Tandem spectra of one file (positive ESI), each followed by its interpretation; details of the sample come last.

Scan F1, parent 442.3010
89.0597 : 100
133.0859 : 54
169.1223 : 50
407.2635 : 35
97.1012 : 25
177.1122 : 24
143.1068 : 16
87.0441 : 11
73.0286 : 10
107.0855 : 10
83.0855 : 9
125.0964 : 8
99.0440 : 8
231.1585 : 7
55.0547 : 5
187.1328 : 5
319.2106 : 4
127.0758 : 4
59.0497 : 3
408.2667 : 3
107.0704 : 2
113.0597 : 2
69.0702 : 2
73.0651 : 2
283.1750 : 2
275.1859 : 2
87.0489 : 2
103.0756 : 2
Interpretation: C20H44NO9+; most likely C20H40O9 as [M+NH4]+. No structure assigned. (p = 0.95). RT 221 s.

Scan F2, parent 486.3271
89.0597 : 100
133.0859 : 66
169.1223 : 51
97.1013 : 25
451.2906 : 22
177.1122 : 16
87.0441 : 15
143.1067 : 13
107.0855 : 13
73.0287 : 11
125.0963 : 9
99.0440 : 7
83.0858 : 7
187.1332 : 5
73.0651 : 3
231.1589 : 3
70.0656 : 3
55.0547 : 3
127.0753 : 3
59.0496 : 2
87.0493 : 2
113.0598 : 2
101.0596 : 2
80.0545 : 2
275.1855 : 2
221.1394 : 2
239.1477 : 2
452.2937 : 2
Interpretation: C22H48NO10+; most likely C22H44O10 as [M+NH4]+. No structure assigned. (p = 0.95). RT 226 s.

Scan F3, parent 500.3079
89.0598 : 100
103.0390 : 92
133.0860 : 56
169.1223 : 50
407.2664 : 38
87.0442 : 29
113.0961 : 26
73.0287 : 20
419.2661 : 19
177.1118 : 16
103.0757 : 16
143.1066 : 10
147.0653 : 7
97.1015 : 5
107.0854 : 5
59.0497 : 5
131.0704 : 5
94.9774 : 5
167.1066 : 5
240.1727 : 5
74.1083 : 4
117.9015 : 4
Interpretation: C22H46NO11+; most likely C22H42O11 as [M+NH4]+. No structure assigned. Likely class: Carboxylic acids and derivatives. (p = 0.97). RT 229 s.

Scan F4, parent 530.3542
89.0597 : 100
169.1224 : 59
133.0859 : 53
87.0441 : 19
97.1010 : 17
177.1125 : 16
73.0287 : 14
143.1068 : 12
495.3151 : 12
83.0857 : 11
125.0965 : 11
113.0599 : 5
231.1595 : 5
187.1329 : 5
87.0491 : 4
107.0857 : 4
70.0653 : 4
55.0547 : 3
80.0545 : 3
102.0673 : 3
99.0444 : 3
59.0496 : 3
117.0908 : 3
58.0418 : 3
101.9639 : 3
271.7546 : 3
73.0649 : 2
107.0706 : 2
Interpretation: C24H52NO11+; most likely C24H48O11 as [M+NH4]+. No structure assigned. (p = 0.95). RT 232 s.

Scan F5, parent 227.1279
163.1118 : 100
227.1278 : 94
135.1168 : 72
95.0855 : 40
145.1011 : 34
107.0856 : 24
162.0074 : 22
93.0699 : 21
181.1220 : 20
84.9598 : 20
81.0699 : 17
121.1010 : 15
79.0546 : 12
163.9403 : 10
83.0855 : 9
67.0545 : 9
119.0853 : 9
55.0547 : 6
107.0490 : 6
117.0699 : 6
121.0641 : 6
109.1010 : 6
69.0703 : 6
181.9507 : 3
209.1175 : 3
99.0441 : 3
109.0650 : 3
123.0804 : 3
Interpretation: Ion formula C12H19O4+; adduct and structure open. (p = 1.00). RT 232 s.

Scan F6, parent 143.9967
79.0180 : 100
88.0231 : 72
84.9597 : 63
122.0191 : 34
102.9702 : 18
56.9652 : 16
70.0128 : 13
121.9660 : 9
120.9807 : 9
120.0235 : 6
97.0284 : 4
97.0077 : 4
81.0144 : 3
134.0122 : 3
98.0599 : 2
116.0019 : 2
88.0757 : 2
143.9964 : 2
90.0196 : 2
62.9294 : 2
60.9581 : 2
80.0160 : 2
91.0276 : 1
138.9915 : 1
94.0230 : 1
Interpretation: Unknown. RT 238 s.

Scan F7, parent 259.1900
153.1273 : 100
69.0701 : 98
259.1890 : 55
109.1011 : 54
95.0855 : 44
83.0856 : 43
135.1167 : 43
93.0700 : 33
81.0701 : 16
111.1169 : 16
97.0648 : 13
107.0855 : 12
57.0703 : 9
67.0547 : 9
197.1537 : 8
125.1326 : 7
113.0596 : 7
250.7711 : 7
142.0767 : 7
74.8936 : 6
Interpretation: Best ion formula, uncertain: C14H27O4+. (p = 0.54). RT 242 s.

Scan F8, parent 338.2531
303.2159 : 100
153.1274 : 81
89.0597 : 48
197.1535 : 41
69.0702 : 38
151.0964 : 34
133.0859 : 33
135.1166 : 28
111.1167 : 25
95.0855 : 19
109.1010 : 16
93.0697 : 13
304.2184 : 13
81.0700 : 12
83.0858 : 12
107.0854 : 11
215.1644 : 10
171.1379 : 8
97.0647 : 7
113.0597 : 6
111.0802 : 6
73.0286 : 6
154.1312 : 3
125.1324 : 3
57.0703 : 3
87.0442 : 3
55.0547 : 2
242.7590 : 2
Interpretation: C16H36NO6+; most likely C16H32O6 as [M+NH4]+. No structure assigned. (p = 1.00). RT 243 s.

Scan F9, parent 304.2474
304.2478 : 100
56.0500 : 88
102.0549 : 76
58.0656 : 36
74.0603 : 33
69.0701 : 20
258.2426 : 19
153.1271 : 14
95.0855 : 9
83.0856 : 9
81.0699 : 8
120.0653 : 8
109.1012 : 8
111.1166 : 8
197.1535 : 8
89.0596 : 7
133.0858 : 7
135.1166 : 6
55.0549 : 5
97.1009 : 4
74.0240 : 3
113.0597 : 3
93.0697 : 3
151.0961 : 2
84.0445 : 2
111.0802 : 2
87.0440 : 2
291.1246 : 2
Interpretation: C16H34NO4+; most likely C16H33NO4 as [M+H]+. No structure assigned. (p = 0.81). RT 243 s.

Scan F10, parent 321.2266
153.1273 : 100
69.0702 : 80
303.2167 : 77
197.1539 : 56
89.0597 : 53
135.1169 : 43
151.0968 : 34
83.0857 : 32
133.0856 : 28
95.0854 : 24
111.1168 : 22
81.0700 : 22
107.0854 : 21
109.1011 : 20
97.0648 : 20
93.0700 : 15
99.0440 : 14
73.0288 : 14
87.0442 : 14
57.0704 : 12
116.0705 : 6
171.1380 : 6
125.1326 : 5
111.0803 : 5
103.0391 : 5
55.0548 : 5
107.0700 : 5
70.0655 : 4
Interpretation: C16H33O6+; most likely C16H32O6 as [M+H]+. No structure assigned. (p = 0.94). RT 245 s.

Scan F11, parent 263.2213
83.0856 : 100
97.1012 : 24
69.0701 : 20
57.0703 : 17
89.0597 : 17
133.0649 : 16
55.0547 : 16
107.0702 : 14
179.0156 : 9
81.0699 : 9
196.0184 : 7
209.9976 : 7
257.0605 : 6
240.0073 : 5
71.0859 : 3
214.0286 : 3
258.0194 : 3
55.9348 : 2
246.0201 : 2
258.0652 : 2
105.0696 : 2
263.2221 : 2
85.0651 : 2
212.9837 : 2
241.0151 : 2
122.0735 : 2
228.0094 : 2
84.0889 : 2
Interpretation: C14H31O4+; most likely C14H30O4 as [M+H]+. No structure assigned. (p = 0.93). RT 246 s.
Possible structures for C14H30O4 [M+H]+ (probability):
  8% 1-[2-(2-hydroxyethoxy)ethoxy]decan-2-ol, CCCCCCCCC(O)COCCOCCO
  7% OCCCCCCCCCCOCCOCCO (in silico)
  85% not listed

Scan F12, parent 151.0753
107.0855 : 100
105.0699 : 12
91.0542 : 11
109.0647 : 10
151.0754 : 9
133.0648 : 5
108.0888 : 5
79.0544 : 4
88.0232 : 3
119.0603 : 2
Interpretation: C9H11O2+; most likely C9H10O2 as [M+H]+. No structure assigned. Likely class: Benzene and substituted derivatives. (p = 0.99). RT 246 s.
Possible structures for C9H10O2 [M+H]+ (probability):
  23% 3,4-Dimethylbenzoic acid, Cc1ccc(C(=O)O)cc1C
  9% Hydrocinnamic acid, O=C(O)CCc1ccccc1
  8% 3,5-dimethylbenzoic acid, Cc1cc(C)cc(C(=O)O)c1
  7% 2,3-dimethylbenzoic acid, Cc1cccc(C(=O)O)c1C
  5% 2,4-dimethylbenzoic acid, Cc1ccc(C(=O)O)c(C)c1
  48% not listed

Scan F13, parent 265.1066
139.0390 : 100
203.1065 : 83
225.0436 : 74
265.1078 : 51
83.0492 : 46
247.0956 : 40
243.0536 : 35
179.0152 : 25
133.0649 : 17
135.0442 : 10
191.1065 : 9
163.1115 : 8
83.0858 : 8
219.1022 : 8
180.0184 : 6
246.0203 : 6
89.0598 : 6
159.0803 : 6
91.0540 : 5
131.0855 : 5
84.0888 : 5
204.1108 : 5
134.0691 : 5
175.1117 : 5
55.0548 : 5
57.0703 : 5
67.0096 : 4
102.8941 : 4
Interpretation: Ion formula C14H17O5+; adduct and structure open. (p = 0.98). RT 246 s.
Possible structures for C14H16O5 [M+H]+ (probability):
  14% Infectopyrone, COc1cc(C(C)=CC(C)=CC(=O)O)oc(=O)c1C
  86% not listed

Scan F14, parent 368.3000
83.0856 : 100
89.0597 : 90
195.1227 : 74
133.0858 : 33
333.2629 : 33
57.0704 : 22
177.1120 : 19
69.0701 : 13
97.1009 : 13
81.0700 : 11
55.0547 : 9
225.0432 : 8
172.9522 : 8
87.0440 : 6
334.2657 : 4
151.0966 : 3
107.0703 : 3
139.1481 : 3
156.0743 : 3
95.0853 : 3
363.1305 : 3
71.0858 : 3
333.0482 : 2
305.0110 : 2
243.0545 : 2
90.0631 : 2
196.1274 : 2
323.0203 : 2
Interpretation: C18H42NO6+; most likely C18H38O6 as [M+NH4]+. No structure assigned. (p = 0.99). RT 248 s.
Possible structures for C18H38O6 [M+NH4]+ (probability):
  8% OCCCCCCCCCCOCCOCCOCCOCCO (in silico)
  3% 1-[2-[2-[2-(2-hydroxyethoxy)ethoxy]ethoxy]ethoxy]decan-2-ol, CCCCCCCCC(O)COCCOCCOCCOCCO
  89% not listed

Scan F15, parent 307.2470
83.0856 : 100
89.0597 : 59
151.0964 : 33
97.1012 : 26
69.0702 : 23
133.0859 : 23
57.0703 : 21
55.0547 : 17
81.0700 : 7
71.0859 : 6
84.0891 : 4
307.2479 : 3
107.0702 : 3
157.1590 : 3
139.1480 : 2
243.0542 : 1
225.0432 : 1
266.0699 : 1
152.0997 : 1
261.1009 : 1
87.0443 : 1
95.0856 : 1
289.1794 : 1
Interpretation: C16H35O5+; most likely C16H34O5 as [M+H]+. No structure assigned. (p = 0.92). RT 249 s.
Possible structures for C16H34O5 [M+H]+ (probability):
  13% 10-[2-[2-(2-hydroxyethoxy)ethoxy]ethoxy]decan-1-ol, OCCCCCCCCCCOCCOCCOCCO (in silico)
  87% not listed

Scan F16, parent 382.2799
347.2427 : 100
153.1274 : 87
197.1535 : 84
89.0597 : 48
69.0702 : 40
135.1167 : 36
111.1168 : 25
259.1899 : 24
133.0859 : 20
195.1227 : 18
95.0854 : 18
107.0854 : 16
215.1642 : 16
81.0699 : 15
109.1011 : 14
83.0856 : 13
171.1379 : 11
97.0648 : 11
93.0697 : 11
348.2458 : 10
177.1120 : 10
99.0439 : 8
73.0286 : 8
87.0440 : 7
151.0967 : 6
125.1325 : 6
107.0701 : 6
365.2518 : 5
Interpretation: C18H40NO7+; most likely C18H36O7 as [M+NH4]+. No structure assigned. (p = 0.98). RT 249 s.
Possible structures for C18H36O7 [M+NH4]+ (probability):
  28% O=C(CCCCCCCCCO)OCCOCCOCCOCCO
  72% not listed

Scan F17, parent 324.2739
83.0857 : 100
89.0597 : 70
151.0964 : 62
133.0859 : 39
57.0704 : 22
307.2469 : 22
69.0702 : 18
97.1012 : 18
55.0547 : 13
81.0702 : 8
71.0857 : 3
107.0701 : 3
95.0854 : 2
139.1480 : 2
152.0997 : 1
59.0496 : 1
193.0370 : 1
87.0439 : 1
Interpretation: C16H38NO5+; most likely C16H34O5 as [M+NH4]+. No structure assigned. (p = 0.98). RT 251 s.
Possible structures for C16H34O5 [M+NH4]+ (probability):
  15% 10-[2-[2-(2-hydroxyethoxy)ethoxy]ethoxy]decan-1-ol, OCCCCCCCCCCOCCOCCOCCO (in silico)
  5% 1-[2-[2-(2-hydroxyethoxy)ethoxy]ethoxy]decan-2-ol, CCCCCCCCC(O)COCCOCCOCCO
  80% not listed

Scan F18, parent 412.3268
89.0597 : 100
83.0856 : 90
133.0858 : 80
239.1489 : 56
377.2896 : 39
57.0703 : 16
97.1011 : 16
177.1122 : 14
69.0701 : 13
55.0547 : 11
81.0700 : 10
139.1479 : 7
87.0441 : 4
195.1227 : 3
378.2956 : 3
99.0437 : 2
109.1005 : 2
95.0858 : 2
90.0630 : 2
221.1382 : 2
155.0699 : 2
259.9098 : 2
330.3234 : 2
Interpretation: C20H46NO7+; most likely C20H42O7 as [M+NH4]+. No structure assigned. Likely class: Organooxygen compounds. (p = 0.99). RT 252 s.
Possible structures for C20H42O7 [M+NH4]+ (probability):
  9% OCCCCCCCCCCOCCOCCOCCOCCOCCO (in silico)
  7% CCCCCCCCC(O)COCCOCCOCCOCCOCCO
  84% not listed

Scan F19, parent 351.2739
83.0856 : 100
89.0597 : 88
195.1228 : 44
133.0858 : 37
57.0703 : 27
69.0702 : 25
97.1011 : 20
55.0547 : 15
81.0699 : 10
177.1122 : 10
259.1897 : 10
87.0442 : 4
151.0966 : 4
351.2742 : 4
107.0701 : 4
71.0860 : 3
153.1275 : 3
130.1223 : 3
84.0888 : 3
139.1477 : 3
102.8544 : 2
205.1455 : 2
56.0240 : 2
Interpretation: C18H39O6+; most likely C18H38O6 as [M+H]+. No structure assigned. Likely class: Organooxygen compounds. (p = 0.99). RT 253 s.
Possible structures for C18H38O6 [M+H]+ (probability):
  16% OCCCCCCCCCCOCCOCCOCCOCCO (in silico)
  3% 1-[2-[2-[2-(2-hydroxyethoxy)ethoxy]ethoxy]ethoxy]decan-2-ol, CCCCCCCCC(O)COCCOCCOCCOCCO
  81% not listed

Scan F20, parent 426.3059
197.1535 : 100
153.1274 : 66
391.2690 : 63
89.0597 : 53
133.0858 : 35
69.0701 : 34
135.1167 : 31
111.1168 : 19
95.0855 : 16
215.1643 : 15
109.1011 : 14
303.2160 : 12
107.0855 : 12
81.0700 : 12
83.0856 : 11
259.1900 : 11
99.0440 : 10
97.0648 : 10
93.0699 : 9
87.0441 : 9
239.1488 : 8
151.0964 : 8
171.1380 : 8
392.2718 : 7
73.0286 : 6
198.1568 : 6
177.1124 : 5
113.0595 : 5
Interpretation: C20H44NO8+; most likely C20H40O8 as [M+NH4]+. No structure assigned. (p = 0.97). RT 253 s.
Possible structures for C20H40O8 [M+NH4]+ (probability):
  11% O=C(CCCCCCCCCO)OCCOCCOCCOCCOCCO (in silico)
  89% not listed

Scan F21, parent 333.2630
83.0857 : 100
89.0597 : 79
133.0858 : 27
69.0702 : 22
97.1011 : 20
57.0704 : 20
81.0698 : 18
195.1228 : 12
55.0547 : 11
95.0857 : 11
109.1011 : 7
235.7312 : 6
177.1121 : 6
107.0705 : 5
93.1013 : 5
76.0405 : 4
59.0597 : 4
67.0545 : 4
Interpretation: C18H37O5+; most likely C18H36O5 as [M+H]+. No structure assigned. (p = 0.91). RT 253 s.
Possible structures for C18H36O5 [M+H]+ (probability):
  10% C=CCCCCCCCCOCCOCCOCCOCCO (in silico)
  90% not listed

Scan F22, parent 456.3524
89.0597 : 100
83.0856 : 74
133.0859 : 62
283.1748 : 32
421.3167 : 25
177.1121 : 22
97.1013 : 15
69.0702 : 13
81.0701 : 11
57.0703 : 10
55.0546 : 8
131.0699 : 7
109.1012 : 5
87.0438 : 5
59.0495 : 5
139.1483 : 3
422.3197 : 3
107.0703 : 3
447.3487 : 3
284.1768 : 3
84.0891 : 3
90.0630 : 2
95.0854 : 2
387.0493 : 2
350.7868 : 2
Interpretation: C22H50NO8+; most likely C22H46O8 as [M+NH4]+. No structure assigned. Likely class: Organooxygen compounds. (p = 1.00). RT 254 s.
Possible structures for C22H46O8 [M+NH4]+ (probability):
  30% CCCCCCCCC(O)COCCOCCOCCOCCOCCOCCO
  70% not listed

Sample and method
Species: Homo sapiens
Acquired on: Q Exactive
Study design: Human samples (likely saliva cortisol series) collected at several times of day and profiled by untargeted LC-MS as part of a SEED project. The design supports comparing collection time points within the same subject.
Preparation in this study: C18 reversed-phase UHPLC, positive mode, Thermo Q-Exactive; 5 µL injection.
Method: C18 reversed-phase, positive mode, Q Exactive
Time: 12:00
Data set: SEED - - part 1 Jan 2018
